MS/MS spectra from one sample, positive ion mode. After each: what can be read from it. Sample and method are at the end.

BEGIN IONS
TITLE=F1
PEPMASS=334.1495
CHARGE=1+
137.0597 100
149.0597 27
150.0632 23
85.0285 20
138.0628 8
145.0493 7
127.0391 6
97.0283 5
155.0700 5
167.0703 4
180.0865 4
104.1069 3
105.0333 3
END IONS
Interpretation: Main product ions: 180.0865 C6H14NO5+, 155.0700 C8H11O3+, 145.0493 C6H9O4+, 137.0597 C8H9O2+, 127.0391 C6H7O3+, 85.0285 C4H5O2+. C14H20O8, [M+NH4]+: 2-Hydroxy-4-(2-hydroxyethyl)phenyl-beta-D-glucopyranoside or an isomer (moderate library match). OCCc1ccc(OC2OC(CO)C(O)C(O)C2O)c(O)c1. Class: Organic oxygen compounds / Organooxygen compounds. RT = 0.7 min

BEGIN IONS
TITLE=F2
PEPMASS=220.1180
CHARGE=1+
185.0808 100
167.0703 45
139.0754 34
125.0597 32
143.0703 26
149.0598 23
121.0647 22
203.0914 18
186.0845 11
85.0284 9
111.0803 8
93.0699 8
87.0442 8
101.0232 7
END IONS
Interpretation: Composition C9H18NO5+; not identified further. RT = 0.7 min

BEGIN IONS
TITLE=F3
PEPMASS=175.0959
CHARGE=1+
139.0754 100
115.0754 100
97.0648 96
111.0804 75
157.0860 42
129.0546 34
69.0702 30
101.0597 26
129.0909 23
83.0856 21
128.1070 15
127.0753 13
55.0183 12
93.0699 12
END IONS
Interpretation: Composition C8H15O4+; not identified further. RT = 0.5 min

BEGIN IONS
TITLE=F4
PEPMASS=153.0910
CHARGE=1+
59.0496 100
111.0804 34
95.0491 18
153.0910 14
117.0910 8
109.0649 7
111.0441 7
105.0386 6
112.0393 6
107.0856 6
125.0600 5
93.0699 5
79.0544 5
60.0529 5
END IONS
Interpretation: Main product ions: 111.0804 C7H11O+, 109.0649 C7H9O+, 95.0491 C6H7O+, 59.0496 C3H7O+. Composition C9H13O2+; not identified further. RT = 0.6 min

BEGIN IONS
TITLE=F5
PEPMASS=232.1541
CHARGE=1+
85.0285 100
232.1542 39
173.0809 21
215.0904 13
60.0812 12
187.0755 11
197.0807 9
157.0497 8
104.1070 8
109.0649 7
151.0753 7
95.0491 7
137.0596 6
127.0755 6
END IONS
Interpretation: Fragment formulas: 173.0809 C8H13O4+, 85.0285 C4H5O2+, 60.0812 C3H10N+. Lipid: CAR 4:0 (C11H21NO4, [M+H]+). RT = 0.6 min

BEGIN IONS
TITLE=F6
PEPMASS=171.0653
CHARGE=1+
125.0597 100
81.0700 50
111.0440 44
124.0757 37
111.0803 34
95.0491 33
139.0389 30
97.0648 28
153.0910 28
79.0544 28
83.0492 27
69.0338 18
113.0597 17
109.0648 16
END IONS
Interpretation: Fragments: 125.0597 C7H9O2+, 111.0440 C6H7O2+, 81.0700 C6H9+. Composition C8H11O4+; not identified further. RT = 0.5 min

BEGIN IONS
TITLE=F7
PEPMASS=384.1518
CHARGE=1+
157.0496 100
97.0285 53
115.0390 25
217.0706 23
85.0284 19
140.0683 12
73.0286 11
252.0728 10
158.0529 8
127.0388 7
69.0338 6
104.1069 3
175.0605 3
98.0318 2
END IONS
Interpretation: Peaks explained: 217.0706 C9H13O6+, 157.0496 C7H9O4+, 115.0390 C5H7O3+, 97.0285 C5H5O2+. C14H26NO11+; most likely C14H22O11 as [M+NH4]+. No structure assigned. Likely class: Organooxygen compounds. RT = 0.6 min

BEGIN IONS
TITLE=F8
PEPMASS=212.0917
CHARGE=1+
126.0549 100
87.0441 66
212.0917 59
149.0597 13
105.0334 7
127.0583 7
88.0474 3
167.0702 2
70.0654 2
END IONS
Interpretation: Assigned ions: 149.0597 C9H9O2+, 126.0549 C6H8NO2+, 105.0334 C7H5O+, 87.0441 C4H7O2+. Composition C10H14NO4+; not identified further. Likely class: Pyridines and derivatives. RT = 0.4 min.
Chance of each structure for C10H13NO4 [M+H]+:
- 4-(3-hydroxy-2-methyl-4-oxo-1-pyridinyl)butanoic acid, Cc1c(O)c(=O)ccn1CCCC(=O)O: 27%
- other: 73%

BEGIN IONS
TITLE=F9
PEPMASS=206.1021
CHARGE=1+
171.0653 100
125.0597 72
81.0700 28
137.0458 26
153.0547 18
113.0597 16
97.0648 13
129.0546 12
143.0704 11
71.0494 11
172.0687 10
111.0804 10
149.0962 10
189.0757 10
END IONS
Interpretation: Fragment formulas: 171.0653 C8H11O4+, 153.0547 C8H9O3+, 125.0597 C7H9O2+, 113.0597 C6H9O2+, 97.0648 C6H9O+, 81.0700 C6H9+. C8H16NO5+; most likely C8H12O5 as [M+NH4]+. No structure assigned. RT = 0.5 min

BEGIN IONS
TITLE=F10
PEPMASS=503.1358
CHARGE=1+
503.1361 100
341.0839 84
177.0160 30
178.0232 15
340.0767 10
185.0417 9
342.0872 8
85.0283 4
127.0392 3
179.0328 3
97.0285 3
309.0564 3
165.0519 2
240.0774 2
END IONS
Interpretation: C19H28NaO14+; most likely C19H28O14 as [M+Na]+. No structure assigned. Likely class: Organooxygen compounds. RT = 0.4 min.
Chance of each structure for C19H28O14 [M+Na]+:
- COc1cc(O)cc(OC2OC(CO)C(O)C(O)C2O)c1OC1OC(CO)C(O)C(O)C1O (in silico): 11%
- COc1c(OC2OC(CO)C(O)C(O)C2O)ccc(OC2OC(CO)C(O)C(O)C2O)c1O (in silico): 4%
- COc1cc(OC2OC(CO)C(O)C(O)C2O)cc(O)c1OC1OC(CO)C(O)C(O)C1O (in silico): 4%
- other: 81%

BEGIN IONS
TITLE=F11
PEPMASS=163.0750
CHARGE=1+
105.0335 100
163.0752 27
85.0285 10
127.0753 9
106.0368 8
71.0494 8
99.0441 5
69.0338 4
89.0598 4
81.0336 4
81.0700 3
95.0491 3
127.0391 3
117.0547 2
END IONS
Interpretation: Fragment formulas: 105.0335 C7H5O+, 99.0441 C5H7O2+, 85.0285 C4H5O2+, 71.0494 C4H7O+, 69.0338 C4H5O+. Composition C10H11O2+; not identified further. RT = 0.4 min.
Chance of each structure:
- Benzoylacetone, CC(=O)CC(=O)c1ccccc1 as [M+H]+: 26%
- 3-hydroxypropyl benzoate, O=C(OCCCO)c1ccccc1 as [M+H-H2O]+: 6%
- Allyl benzoate, C=CCOC(=O)c1ccccc1 as [M+H]+: 6%
- CC(C)C(=O)c1ccc(O)c(O)c1 as [M+H-H2O]+: 4%
- other: 58%

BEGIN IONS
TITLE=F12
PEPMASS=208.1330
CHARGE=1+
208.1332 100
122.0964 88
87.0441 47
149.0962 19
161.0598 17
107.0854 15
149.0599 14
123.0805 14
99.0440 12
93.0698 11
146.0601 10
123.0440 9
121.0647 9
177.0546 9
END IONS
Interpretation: Main product ions: 122.0964 C8H12N+, 87.0441 C4H7O2+. Composition C12H18NO2+; not identified further. RT = 0.7 min

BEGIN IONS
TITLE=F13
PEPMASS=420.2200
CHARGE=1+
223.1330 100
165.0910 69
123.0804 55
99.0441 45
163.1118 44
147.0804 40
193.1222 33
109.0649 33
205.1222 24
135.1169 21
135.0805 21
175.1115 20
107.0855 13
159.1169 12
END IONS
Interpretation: Fragments: 223.1330 C13H19O3+, 165.0910 C10H13O2+. C19H34NO9+; most likely C19H30O9 as [M+NH4]+. No structure assigned. RT = 0.7 min

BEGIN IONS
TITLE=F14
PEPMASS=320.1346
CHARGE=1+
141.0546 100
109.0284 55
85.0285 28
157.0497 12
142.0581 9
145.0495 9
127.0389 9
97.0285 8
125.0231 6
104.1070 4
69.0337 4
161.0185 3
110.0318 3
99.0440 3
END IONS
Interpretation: Peaks explained: 157.0497 C7H9O4+, 141.0546 C7H9O3+, 109.0284 C6H5O2+, 85.0285 C4H5O2+. C13H22NO8+; most likely C13H18O8 as [M+NH4]+. No structure assigned. Likely class: Organooxygen compounds. RT = 0.4 min.
Chance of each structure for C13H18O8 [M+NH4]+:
- Methoxybenzenediol + O-Hex, COc1cc(O)ccc1OC1OC(CO)C(O)C(O)C1O: 26%
- COc1cc(O)cc(OC2OC(CO)C(O)C(O)C2O)c1: 13%
- Tachioside, COc1cc(OC2OC(CO)C(O)C(O)C2O)ccc1O: 12%
- COc1ccc(O)c(OC2OC(CO)C(O)C(O)C2O)c1: 7%
- COc1c(O)cccc1OC1OC(CO)C(O)C(O)C1O: 6%
- other: 36%

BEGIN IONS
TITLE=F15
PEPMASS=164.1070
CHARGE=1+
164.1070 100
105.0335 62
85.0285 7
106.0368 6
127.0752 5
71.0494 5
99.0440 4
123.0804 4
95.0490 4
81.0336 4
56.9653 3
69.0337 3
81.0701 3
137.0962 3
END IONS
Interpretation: Main product ions: 105.0335 C7H5O+, 95.0490 C6H7O+, 81.0701 C6H9+, 81.0336 C5H5O+, 71.0494 C4H7O+, 69.0337 C4H5O+. Composition C10H14NO+; not identified further. RT = 0.4 min

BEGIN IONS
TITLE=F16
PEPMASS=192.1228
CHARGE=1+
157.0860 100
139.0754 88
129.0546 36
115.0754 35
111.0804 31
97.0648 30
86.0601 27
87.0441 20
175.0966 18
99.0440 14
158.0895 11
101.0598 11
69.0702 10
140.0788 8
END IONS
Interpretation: Fragments: 157.0860 C8H13O3+, 139.0754 C8H11O2+, 129.0546 C6H9O3+, 115.0754 C6H11O2+, 111.0804 C7H11O+, 97.0648 C6H9O+. Composition C8H18NO4+; not identified further. RT = 0.5 min

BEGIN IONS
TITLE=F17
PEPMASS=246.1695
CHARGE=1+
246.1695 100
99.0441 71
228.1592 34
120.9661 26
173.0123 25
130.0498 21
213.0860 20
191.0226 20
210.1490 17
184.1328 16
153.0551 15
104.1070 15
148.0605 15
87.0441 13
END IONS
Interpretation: Fragment formulas: 228.1592 C12H22NO3+, 210.1490 C12H20NO2+, 130.0498 C5H8NO3+, 99.0441 C5H7O2+. Composition C12H24NO4+; not identified further. RT = 0.4 min

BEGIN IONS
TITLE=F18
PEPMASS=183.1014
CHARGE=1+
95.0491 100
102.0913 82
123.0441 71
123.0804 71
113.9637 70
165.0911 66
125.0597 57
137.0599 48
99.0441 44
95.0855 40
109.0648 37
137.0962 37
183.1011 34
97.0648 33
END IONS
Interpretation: Peaks explained: 123.0441 C7H7O2+, 95.0491 C6H7O+. Composition C10H15O3+; not identified further. RT = 0.6 min

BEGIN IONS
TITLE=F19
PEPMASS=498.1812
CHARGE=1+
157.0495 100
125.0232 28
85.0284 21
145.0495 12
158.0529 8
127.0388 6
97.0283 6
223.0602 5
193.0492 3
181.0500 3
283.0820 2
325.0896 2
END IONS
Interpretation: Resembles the [M+NH4]+ spectrum of Orcinol gentiobioside (Cc1cc(O)cc(OC2OC(COC3OC(CO)C(O)C(O)C3O)C(O)C(O)C2O)c1, m/z 466.1919); the precursor differs by +O2. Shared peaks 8, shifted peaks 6. That gives C19H28O14 ([M+NH4]+). The link is tentative. RT = 0.4 min

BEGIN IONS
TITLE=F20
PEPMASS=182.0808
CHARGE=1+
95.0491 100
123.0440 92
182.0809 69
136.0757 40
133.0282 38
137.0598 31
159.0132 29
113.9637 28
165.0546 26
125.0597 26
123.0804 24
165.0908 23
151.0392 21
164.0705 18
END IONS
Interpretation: Assigned ions: 123.0440 C7H7O2+, 95.0491 C6H7O+. C9H12NO3+; most likely C9H11NO3 as [M+H]+. No structure assigned. RT = 0.4 min.
Chance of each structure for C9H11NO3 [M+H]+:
- Tyrosine, NC(Cc1ccc(O)cc1)C(=O)O: 27%
- 1,2,3,4-tetrahydroisoquinoline-4,5,8-triol, Oc1ccc(O)c2c1CNCC2O: 3%
- other: 70%

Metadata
Organism or sample type: Homo sapiens
Instrument: Q Exactive
Sample: material: oral cavity swab; method: C18 reverse phase, positive ESI, Q Exactive; time: day 5; extract: ethanol-water (9:1)
Tags: SEED, untargeted metabolomics, fecal
Accession: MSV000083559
